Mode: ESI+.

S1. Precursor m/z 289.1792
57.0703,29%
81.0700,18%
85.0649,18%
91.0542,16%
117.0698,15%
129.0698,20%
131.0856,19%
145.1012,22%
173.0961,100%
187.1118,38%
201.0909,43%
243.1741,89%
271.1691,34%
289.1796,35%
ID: Level 3: related to the [M+H-2H2O]+ ion of Prostaglandin E2, CCCCCC(O)C=CC1C(O)CC(=O)C1CC=CCCCC(=O)O, with -C2H4 (-28.0313 Da). Ion formula C18H25O3+. The scaffold is a hypothesis. Eluted at 3.3 min.
Peak formulas, by exact mass: 57.0703: C4H9+; 81.0700: C6H9+; 91.0542: C7H7+; 117.0698: C9H9+; 129.0698: C10H9+; 131.0856: C10H11+; 145.1012: C11H13+; 173.0961: C12H13O+; 187.1118: C13H15O+; 243.1741: C17H23O+ loss of CH2O2; 271.1691: C18H23O2+ loss of H2O; 289.1796: C18H25O3+ precursor

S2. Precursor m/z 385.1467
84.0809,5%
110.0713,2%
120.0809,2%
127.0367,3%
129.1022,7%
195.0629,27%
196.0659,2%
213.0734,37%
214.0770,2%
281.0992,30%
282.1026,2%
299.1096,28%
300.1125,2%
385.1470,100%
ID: No annotation. Eluted at 2.6 min.

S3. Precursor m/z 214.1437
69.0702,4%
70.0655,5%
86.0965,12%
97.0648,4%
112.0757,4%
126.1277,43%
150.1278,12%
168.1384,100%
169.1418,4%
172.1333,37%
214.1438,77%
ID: Level 3: related to the [M+H]+ ion of 1-acetamido-4-methylcyclohexane-1-carboxylic acid, CC(=O)NC1(C(=O)O)CCC(C)CC1, with +CH2 (+14.0157 Da). Likely C11H19NO3, observed as [M+H]+. The scaffold is a hypothesis. Eluted at 2.8 min.
Peak formulas, by exact mass: 69.0702: C5H9+; 70.0655: C4H8N+; 126.1277: C8H16N+ loss of C3H4O3; 168.1384: C10H18NO+ loss of CH2O2; 172.1333: C9H18NO2+ loss of C2H2O; 214.1438: C11H20NO3+ precursor

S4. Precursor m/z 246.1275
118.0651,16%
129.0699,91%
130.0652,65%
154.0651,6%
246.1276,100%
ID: Composition C18H16N+; not identified further. Eluted at 3.3 min.
Peak formulas, by exact mass: 118.0651: C8H8N+; 129.0699: C10H9+; 130.0652: C9H8N+; 154.0651: C11H8N+ loss of C7H8; 246.1276: C18H16N+ precursor

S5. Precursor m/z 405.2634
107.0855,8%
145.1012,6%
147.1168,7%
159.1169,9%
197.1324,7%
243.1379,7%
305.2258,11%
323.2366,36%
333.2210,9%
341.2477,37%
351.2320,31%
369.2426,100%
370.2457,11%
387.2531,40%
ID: [M+H]+ of C24H36O5. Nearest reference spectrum 3a-7,12-diketo-cholanic-acid, CC(CCC(=O)O)C1CCC2C3C(=O)CC4CC(O)CCC4(C)C3CC(=O)C12C; the fit is partial, so an isomer is as likely. Belongs to Steroids and steroid derivatives. Eluted at 3.0 min.
Peak formulas, by exact mass: 107.0855: C8H11+; 145.1012: C11H13+; 147.1168: C11H15+; 159.1169: C12H15+; 197.1324: C15H17+; 243.1379: C16H19O2+; 305.2258: C23H29+; 323.2366: C23H31O+ loss of CH6O4; 333.2210: C24H29O+ loss of H8O4; 341.2477: C23H33O2+ loss of CH2O2 + H2O; 351.2320: C24H31O2+ loss of 3 H2O; 369.2426: C24H33O3+ loss of 2 H2O; 387.2531: C24H35O4+ loss of H2O

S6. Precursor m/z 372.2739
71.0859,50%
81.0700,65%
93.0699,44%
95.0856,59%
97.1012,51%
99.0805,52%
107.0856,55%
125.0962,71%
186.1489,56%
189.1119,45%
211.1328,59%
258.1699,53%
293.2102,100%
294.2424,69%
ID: No annotation. Eluted at 2.8 min.

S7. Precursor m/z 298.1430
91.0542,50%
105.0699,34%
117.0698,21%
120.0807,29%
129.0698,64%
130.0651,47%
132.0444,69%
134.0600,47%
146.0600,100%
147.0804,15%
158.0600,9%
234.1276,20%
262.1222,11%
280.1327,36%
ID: Likely formula C18H19NO3 ([M+H]+, ion C18H20NO3+). Class: Indoles and derivatives. Eluted at 2.8 min.
Peak formulas, by exact mass: 91.0542: C7H7+; 105.0699: C8H9+; 117.0698: C9H9+; 120.0807: C8H10N+; 129.0698: C10H9+; 130.0651: C9H8N+; 132.0444: C8H6NO+; 134.0600: C8H8NO+; 146.0600: C9H8NO+; 147.0804: C10H11O+; 158.0600: C10H8NO+; 234.1276: C17H16N+ loss of CH2O2 + H2O; 262.1222: C18H16NO+ loss of 2 H2O; 280.1327: C18H18NO2+ loss of H2O

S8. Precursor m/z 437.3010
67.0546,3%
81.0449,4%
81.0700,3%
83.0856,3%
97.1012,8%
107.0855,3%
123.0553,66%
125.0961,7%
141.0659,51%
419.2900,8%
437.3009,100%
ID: Likely formula C24H40N2O5 ([M+H]+, ion C24H41N2O5+). Eluted at 3.3 min.
Peak formulas, by exact mass: 67.0546: C5H7+; 81.0449: C4H5N2+; 81.0700: C6H9+; 83.0856: C6H11+; 97.1012: C7H13+; 107.0855: C8H11+; 123.0553: C6H7N2O+; 125.0961: C8H13O+; 141.0659: C6H9N2O2+; 419.2900: C24H39N2O4+ loss of H2O; 437.3009: C24H41N2O5+ precursor

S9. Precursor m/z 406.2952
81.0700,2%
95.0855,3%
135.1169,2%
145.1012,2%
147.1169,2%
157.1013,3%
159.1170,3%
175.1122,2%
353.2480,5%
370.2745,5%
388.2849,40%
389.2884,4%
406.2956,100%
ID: Level 3: related to the [M+H]+ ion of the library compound, COC(=O)CCC(C)C1CCC2C3CC(=O)C4CC(O)CCC4(C)C3CCC12C, with +N -CH (+0.9952 Da). Ion C24H40NO4+, neutral C24H39NO4. The formula is firmer than the structure. Eluted at 2.7 min.
Peak formulas, by exact mass: 81.0700: C6H9+; 95.0855: C7H11+; 135.1169: C10H15+; 145.1012: C11H13+; 147.1169: C11H15+; 157.1013: C12H13+; 159.1170: C12H15+; 175.1122: C12H15O+; 370.2745: C24H36NO2+ loss of 2 H2O; 388.2849: C24H38NO3+ loss of H2O; 406.2956: C24H40NO4+ precursor

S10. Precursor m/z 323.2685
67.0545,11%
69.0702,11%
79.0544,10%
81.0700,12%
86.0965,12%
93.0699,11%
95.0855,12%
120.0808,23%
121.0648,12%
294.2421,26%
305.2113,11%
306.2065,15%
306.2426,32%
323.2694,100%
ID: Best ion formula, uncertain: C19H35N2O2+. Eluted at 3.1 min.
Peak formulas, by exact mass: 67.0545: C5H7+; 69.0702: C5H9+; 79.0544: C6H7+; 81.0700: C6H9+; 86.0965: C5H12N+; 93.0699: C7H9+; 95.0855: C7H11+; 120.0808: C8H10N+; 121.0648: C8H9O+; 294.2421: C18H32NO2+ loss of CH3N; 306.2426: C19H32NO2+ loss of NH3; 323.2694: C19H35N2O2+ precursor

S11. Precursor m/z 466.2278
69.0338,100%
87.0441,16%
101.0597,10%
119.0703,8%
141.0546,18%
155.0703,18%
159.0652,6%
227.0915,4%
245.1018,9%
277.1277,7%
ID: Likely formula C20H32O11 ([M+NH4]+, ion C20H36NO11+). Class: Carboxylic acids and derivatives. Eluted at 3.2 min.
Peak formulas, by exact mass: 69.0338: C4H5O+; 87.0441: C4H7O2+; 101.0597: C5H9O2+; 119.0703: C5H11O3+; 141.0546: C7H9O3+; 155.0703: C8H11O3+; 159.0652: C7H11O4+; 227.0915: C11H15O5+; 245.1018: C11H17O6+; 277.1277: C12H21O7+

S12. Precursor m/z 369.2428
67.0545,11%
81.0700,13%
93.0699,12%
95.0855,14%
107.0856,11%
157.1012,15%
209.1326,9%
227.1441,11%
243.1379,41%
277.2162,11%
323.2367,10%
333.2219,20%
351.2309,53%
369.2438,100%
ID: Composition C24H33O3+; not identified further. Class: Steroids and steroid derivatives. May be an in-source fragment. Eluted at 3.2 min.
Peak formulas, by exact mass: 67.0545: C5H7+; 81.0700: C6H9+; 93.0699: C7H9+; 95.0855: C7H11+; 107.0856: C8H11+; 157.1012: C12H13+; 209.1326: C16H17+; 227.1441: C16H19O+; 243.1379: C16H19O2+; 277.2162: C18H29O2+ loss of C6H4O; 323.2367: C23H31O+ loss of CH2O2; 333.2219: C24H29O+ loss of 2 H2O; 351.2309: C24H31O2+ loss of H2O; 369.2438: C24H33O3+ precursor

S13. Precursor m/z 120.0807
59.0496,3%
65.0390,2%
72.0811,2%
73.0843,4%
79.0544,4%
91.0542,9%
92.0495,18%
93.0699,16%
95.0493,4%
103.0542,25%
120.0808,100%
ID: Composition C8H10N+; not identified further. Eluted at 2.9 min.
Peak formulas, by exact mass: 65.0390: C5H5+ loss of C3H5N; 79.0544: C6H7+ loss of C2H3N; 91.0542: C7H7+ loss of CH3N; 92.0495: C6H6N+ loss of C2H4; 93.0699: C7H9+ loss of HCN; 103.0542: C8H7+ loss of NH3; 120.0808: C8H10N+ precursor

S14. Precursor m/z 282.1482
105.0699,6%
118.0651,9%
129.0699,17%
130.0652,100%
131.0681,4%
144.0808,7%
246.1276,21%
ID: Likely formula C18H19NO2 ([M+H]+, ion C18H20NO2+). Class: Indoles and derivatives. Eluted at 3.3 min.
Peak formulas, by exact mass: 105.0699: C8H9+; 118.0651: C8H8N+; 129.0699: C10H9+; 130.0652: C9H8N+; 144.0808: C10H10N+; 246.1276: C18H16N+ loss of 2 H2O
Possible structures for C18H19NO2 [M+H]+ (probability): 1-(1H-indol-3-yl)-4-phenylbutane-2,3-diol, OC(Cc1ccccc1)C(O)Cc1c[nH]c2ccccc12 (in silico) 0.19; other 0.81

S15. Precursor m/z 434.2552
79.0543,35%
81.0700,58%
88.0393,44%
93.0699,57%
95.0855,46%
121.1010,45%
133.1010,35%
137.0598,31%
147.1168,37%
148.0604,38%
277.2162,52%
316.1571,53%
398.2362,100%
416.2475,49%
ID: Likely formula C21H39NO6S ([M+H]+, ion C21H40NO6S+). Eluted at 2.7 min.
Peak formulas, by exact mass: 79.0543: C6H7+; 81.0700: C6H9+; 88.0393: C3H6NO2+; 93.0699: C7H9+; 95.0855: C7H11+; 121.1010: C9H13+; 133.1010: C10H13+; 137.0598: C8H9O2+; 147.1168: C11H15+; 148.0604: C5H10NO4+; 277.2162: C18H29O2+; 316.1571: C15H26NO4S+; 398.2362: C21H36NO4S+ loss of 2 H2O; 416.2475: C21H38NO5S+ loss of H2O

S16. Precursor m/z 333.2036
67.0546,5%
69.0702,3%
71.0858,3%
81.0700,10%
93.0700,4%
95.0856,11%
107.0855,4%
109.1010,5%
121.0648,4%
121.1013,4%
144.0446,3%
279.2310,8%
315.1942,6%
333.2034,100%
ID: Composition C18H30NaO4+; not identified further. Another ion of the same compound would help confirm this. Eluted at 3.4 min.
Peak formulas, by exact mass: 67.0546: C5H7+; 69.0702: C5H9+; 71.0858: C5H11+; 81.0700: C6H9+; 93.0700: C7H9+; 95.0856: C7H11+; 107.0855: C8H11+; 109.1010: C8H13+; 121.0648: C8H9O+; 121.1013: C9H13+; 315.1942: C18H28NaO3+ loss of H2O; 333.2034: C18H30NaO4+ precursor

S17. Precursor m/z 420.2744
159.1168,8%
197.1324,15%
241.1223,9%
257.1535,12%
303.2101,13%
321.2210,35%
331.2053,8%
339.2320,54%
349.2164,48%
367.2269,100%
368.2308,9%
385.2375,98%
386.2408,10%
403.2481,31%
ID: Tentative: Dehydrocholic acid (C24H34O5, [M+NH4]+), CC(CCC(=O)O)C1CCC2C3C(=O)CC4CC(=O)CCC4(C)C3CC(=O)C12C, or a close isomer. Class: Lipids and lipid-like molecules > Steroids and steroid derivatives. Eluted at 3.1 min.
Peak formulas, by exact mass: 321.2210: C23H29O+ loss of CH9NO4; 339.2320: C23H31O2+ loss of CH7NO3; 349.2164: C24H29O2+ loss of H9NO3; 367.2269: C24H31O3+ loss of 2 H2O + NH3; 385.2375: C24H33O4+ loss of H2O + NH3; 403.2481: C24H35O5+ loss of NH3

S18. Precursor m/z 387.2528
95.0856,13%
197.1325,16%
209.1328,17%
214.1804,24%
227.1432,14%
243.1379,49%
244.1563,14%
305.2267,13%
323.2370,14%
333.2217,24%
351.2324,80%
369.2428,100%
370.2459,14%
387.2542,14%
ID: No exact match. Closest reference: 3alpha,6beta,7beta,12alpha-Tetrahydroxy-5beta-cholan-24-oic Acid, CC(CCC(=O)O)C1CCC2C3C(O)C(O)C4CC(O)CCC4(C)C3CC(O)C12C ([M+H-2H2O]+ 389.2686), shifted by -2.0157 (-H2). Ion formula C24H35O4+. The formula is firmer than the structure. Eluted at 3.2 min.
Peak formulas, by exact mass: 95.0856: C7H11+; 197.1325: C15H17+; 209.1328: C16H17+; 227.1432: C16H19O+; 243.1379: C16H19O2+; 305.2267: C23H29+ loss of CH6O4; 323.2370: C23H31O+ loss of CH2O2 + H2O; 333.2217: C24H29O+ loss of 3 H2O; 351.2324: C24H31O2+ loss of 2 H2O; 369.2428: C24H33O3+ loss of H2O; 387.2542: C24H35O4+ precursor

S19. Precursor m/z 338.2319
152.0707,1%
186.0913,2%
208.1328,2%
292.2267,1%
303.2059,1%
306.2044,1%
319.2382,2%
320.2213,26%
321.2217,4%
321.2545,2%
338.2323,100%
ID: Composition C19H32NO4+; not identified further. Eluted at 3.0 min.
Peak formulas, by exact mass: 152.0707: C8H10NO2+; 208.1328: C12H18NO2+; 292.2267: C18H30NO2+ loss of CH2O2; 320.2213: C19H30NO3+ loss of H2O; 338.2323: C19H32NO4+ precursor

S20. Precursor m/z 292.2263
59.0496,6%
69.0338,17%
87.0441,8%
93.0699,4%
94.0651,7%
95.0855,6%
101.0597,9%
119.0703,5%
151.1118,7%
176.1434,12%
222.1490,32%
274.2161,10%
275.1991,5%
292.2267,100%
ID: Composition C18H30NO2+; not identified further. Eluted at 3.1 min.
Peak formulas, by exact mass: 59.0496: C3H7O+; 69.0338: C4H5O+; 87.0441: C4H7O2+; 93.0699: C7H9+; 94.0651: C6H8N+; 95.0855: C7H11+; 101.0597: C5H9O2+; 151.1118: C10H15O+; 176.1434: C12H18N+; 222.1490: C13H20NO2+ loss of C5H10; 274.2161: C18H28NO+ loss of H2O; 292.2267: C18H30NO2+ precursor

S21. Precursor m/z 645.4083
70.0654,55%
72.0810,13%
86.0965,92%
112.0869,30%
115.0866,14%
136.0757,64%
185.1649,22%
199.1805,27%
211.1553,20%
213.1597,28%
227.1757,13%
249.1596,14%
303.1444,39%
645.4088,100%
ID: Likely formula C32H52N8O6 ([M+H]+, ion C32H53N8O6+). Class: Carboxylic acids and derivatives. Eluted at 3.0 min.
Peak formulas, by exact mass: 70.0654: C4H8N+; 72.0810: C4H10N+; 86.0965: C5H12N+; 112.0869: C5H10N3+; 115.0866: C5H11N2O+; 136.0757: C8H10NO+; 185.1649: C10H21N2O+; 199.1805: C11H23N2O+; 211.1553: C10H19N4O+; 213.1597: C11H21N2O2+; 227.1757: C12H23N2O2+; 249.1596: C14H21N2O2+; 303.1444: C15H19N4O3+; 645.4088: C32H53N8O6+ precursor

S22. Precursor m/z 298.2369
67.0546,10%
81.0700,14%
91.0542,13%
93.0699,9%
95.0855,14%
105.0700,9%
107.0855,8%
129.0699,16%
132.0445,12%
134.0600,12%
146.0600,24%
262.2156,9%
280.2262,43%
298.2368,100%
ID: Composition C17H32NO3+; not identified further. Eluted at 2.9 min.
Peak formulas, by exact mass: 67.0546: C5H7+; 81.0700: C6H9+; 91.0542: C7H7+; 93.0699: C7H9+; 95.0855: C7H11+; 105.0700: C8H9+; 107.0855: C8H11+; 129.0699: C10H9+; 134.0600: C8H8NO+; 262.2156: C17H28NO+ loss of 2 H2O; 280.2262: C17H30NO2+ loss of H2O; 298.2368: C17H32NO3+ precursor

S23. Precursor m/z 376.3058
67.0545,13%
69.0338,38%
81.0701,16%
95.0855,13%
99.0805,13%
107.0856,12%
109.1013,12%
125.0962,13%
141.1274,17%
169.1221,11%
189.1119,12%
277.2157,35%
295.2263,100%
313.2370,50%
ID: Likely formula C20H38O5 ([M+NH4]+, ion C20H42NO5+). Class: Fatty Acyls. Eluted at 3.3 min.
Peak formulas, by exact mass: 67.0545: C5H7+; 69.0338: C4H5O+; 81.0701: C6H9+; 95.0855: C7H11+; 99.0805: C6H11O+; 107.0856: C8H11+; 109.1013: C8H13+; 125.0962: C8H13O+; 141.1274: C9H17O+; 169.1221: C10H17O2+; 189.1119: C9H17O4+; 277.2157: C18H29O2+ loss of C2H13NO3; 295.2263: C18H31O3+ loss of C2H11NO2; 313.2370: C18H33O4+ loss of C2H9NO

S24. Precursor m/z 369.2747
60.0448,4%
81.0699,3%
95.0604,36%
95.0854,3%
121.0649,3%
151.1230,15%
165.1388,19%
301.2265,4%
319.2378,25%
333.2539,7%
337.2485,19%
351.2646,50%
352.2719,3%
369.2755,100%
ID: Likely formula C20H36N2O4 ([M+H]+, ion C20H37N2O4+). Eluted at 2.8 min.
Peak formulas, by exact mass: 60.0448: C2H6NO+; 81.0699: C6H9+; 95.0604: C5H7N2+; 95.0854: C7H11+; 121.0649: C8H9O+; 151.1230: C9H15N2+; 165.1388: C10H17N2+; 301.2265: C19H29N2O+ loss of CH8O3; 319.2378: C19H31N2O2+ loss of CH6O2; 333.2539: C20H33N2O2+ loss of 2 H2O; 337.2485: C19H33N2O3+ loss of CH4O; 351.2646: C20H35N2O3+ loss of H2O; 369.2755: C20H37N2O4+ precursor

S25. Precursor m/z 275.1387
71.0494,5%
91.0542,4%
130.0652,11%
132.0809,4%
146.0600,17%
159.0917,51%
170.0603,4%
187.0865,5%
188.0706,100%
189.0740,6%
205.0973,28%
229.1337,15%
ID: Likely formula C15H18N2O3 ([M+H]+, ion C15H19N2O3+). Class: Carboxylic acids and derivatives. Eluted at 2.6 min.
Peak formulas, by exact mass: 71.0494: C4H7O+; 91.0542: C7H7+; 130.0652: C9H8N+; 132.0809: C9H10N+; 146.0600: C9H8NO+; 159.0917: C10H11N2+; 170.0603: C11H8NO+; 187.0865: C11H11N2O+ loss of C4H8O2; 188.0706: C11H10NO2+ loss of C4H9NO; 205.0973: C11H13N2O2+ loss of C4H6O; 229.1337: C14H17N2O+ loss of CH2O2
Possible structures for C15H18N2O3 [M+H]+ (probability): 3-(1H-indol-3-yl)-2-(2-methylpropanamido)propanoic acid, CC(C)C(=O)NC(Cc1c[nH]c2ccccc12)C(=O)O 0.07; C4:0 N-Acyl Tryptophan, CCCC(=O)NC(Cc1c[nH]c2ccccc12)C(=O)O (in silico) 0.05; other 0.88

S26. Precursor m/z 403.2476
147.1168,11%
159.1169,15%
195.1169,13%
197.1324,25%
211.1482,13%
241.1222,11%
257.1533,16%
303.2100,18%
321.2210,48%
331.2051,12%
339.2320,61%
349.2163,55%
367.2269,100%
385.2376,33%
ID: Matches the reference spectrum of Dehydrocholic acid. Formula C24H34O5, ion [M+H]+, structure CC(CCC(=O)O)C1CCC2C3C(=O)CC4CC(=O)CCC4(C)C3CC(=O)C12C. Isomers are not excluded. Compound class: Lipids and lipid-like molecules > Steroids and steroid derivatives. Eluted at 3.1 min.
Peak formulas, by exact mass: 147.1168: C11H15+; 159.1169: C12H15+; 195.1169: C15H15+; 197.1324: C15H17+; 211.1482: C16H19+; 241.1222: C16H17O2+; 257.1533: C17H21O2+; 303.2100: C23H27+; 321.2210: C23H29O+ loss of CH6O4; 331.2051: C24H27O+ loss of H8O4; 339.2320: C23H31O2+ loss of CH2O2 + H2O; 349.2163: C24H29O2+ loss of 3 H2O; 367.2269: C24H31O3+ loss of 2 H2O; 385.2376: C24H33O4+ loss of H2O

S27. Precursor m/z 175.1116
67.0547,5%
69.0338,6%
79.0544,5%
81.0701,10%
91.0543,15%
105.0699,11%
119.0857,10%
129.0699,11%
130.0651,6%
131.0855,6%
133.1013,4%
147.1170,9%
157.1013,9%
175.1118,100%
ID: Composition C12H15O+; not identified further. May be an in-source fragment. Eluted at 2.9 min.
Peak formulas, by exact mass: 67.0547: C5H7+; 69.0338: C4H5O+; 79.0544: C6H7+ loss of C6H8O; 81.0701: C6H9+ loss of C6H6O; 91.0543: C7H7+ loss of C5H8O; 105.0699: C8H9+ loss of C4H6O; 119.0857: C9H11+ loss of C3H4O; 129.0699: C10H9+ loss of C2H6O; 131.0855: C10H11+ loss of C2H4O; 133.1013: C10H13+ loss of C2H2O; 147.1170: C11H15+ loss of CO; 157.1013: C12H13+ loss of H2O; 175.1118: C12H15O+ precursor

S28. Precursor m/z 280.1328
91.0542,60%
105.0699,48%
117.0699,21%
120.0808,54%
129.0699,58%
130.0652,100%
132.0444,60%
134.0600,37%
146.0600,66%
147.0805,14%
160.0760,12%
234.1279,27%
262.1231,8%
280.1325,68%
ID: Composition C18H18NO2+; not identified further. Eluted at 2.8 min.
Peak formulas, by exact mass: 91.0542: C7H7+; 105.0699: C8H9+; 117.0699: C9H9+; 120.0808: C8H10N+; 129.0699: C10H9+; 130.0652: C9H8N+; 132.0444: C8H6NO+; 134.0600: C8H8NO+; 146.0600: C9H8NO+; 147.0805: C10H11O+; 160.0760: C10H10NO+; 234.1279: C17H16N+ loss of CH2O2; 262.1231: C18H16NO+ loss of H2O; 280.1325: C18H18NO2+ precursor

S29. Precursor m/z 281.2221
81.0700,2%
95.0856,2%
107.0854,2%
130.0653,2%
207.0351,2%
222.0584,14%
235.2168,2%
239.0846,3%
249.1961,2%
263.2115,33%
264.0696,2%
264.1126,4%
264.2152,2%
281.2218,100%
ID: Composition C16H29N2O2+; not identified further. Eluted at 2.7 min.
Peak formulas, by exact mass: 81.0700: C6H9+; 95.0856: C7H11+; 107.0854: C8H11+; 130.0653: C9H8N+; 235.2168: C15H27N2+ loss of CH2O2; 249.1961: C15H25N2O+ loss of CH4O; 263.2115: C16H27N2O+ loss of H2O; 281.2218: C16H29N2O2+ precursor

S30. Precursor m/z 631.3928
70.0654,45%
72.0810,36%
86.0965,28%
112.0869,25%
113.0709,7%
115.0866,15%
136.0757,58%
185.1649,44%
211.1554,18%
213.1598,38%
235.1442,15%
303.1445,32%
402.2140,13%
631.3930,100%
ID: Likely formula C31H50N8O6 ([M+H]+, ion C31H51N8O6+). Class: Carboxylic acids and derivatives. Eluted at 2.8 min.
Peak formulas, by exact mass: 70.0654: C4H8N+; 72.0810: C4H10N+; 86.0965: C5H12N+; 112.0869: C5H10N3+; 113.0709: C5H9N2O+; 115.0866: C5H11N2O+; 136.0757: C8H10NO+; 185.1649: C10H21N2O+; 211.1554: C10H19N4O+; 213.1598: C11H21N2O2+; 235.1442: C13H19N2O2+; 303.1445: C15H19N4O3+; 402.2140: C20H28N5O4+; 631.3930: C31H51N8O6+ precursor
Possible structures for C31H50N8O6 [M+H]+ (probability): CC(C)CC1NC(=O)C(C(C)C)NC(=O)C(CCCNC(=N)N)NC(=O)C(Cc2ccc(O)cc2)NC(=O)C(C(C)C)NC1=O 0.14; other 0.86

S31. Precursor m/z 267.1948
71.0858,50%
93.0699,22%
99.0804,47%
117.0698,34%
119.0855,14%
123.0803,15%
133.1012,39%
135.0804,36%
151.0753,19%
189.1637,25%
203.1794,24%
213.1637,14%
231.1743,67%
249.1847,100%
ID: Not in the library, but it fragments like FA 18:2;O offset by -30.0470 = -C2H6. That gives C16H26O3 ([M+H]+). The formula is firmer than the structure. Eluted at 3.1 min.
Peak formulas, by exact mass: 71.0858: C5H11+; 93.0699: C7H9+; 99.0804: C6H11O+; 117.0698: C9H9+; 119.0855: C9H11+; 123.0803: C8H11O+; 133.1012: C10H13+; 135.0804: C9H11O+; 203.1794: C15H23+ loss of CH2O2 + H2O; 213.1637: C16H21+ loss of 3 H2O; 231.1743: C16H23O+ loss of 2 H2O; 249.1847: C16H25O2+ loss of H2O

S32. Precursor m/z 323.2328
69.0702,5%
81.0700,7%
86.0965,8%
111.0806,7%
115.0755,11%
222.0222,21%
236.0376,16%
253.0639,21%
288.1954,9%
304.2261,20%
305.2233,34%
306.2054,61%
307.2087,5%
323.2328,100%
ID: Composition C18H31N2O3+; not identified further. Eluted at 2.7 min.
Peak formulas, by exact mass: 69.0702: C5H9+; 81.0700: C6H9+; 86.0965: C5H12N+; 111.0806: C7H11O+; 115.0755: C6H11O2+; 288.1954: C18H26NO2+ loss of H2O + NH3; 305.2233: C18H29N2O2+ loss of H2O; 306.2054: C18H28NO3+ loss of NH3; 323.2328: C18H31N2O3+ precursor

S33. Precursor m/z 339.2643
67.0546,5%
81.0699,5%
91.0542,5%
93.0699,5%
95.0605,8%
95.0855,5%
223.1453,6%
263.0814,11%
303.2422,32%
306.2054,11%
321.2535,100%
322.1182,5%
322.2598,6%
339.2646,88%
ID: Composition C19H35N2O3+; not identified further. Eluted at 2.9 min.
Peak formulas, by exact mass: 67.0546: C5H7+; 81.0699: C6H9+; 91.0542: C7H7+; 93.0699: C7H9+; 95.0605: C5H7N2+; 95.0855: C7H11+; 223.1453: C12H19N2O2+; 303.2422: C19H31N2O+ loss of 2 H2O; 321.2535: C19H33N2O2+ loss of H2O; 339.2646: C19H35N2O3+ precursor

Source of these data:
Source given for the study: environmental samples
Instrument: Q Exactive
Preparation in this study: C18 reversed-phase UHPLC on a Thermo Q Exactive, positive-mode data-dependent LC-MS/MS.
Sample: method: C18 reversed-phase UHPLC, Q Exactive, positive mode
Dataset: EMP 500 Metabolomics
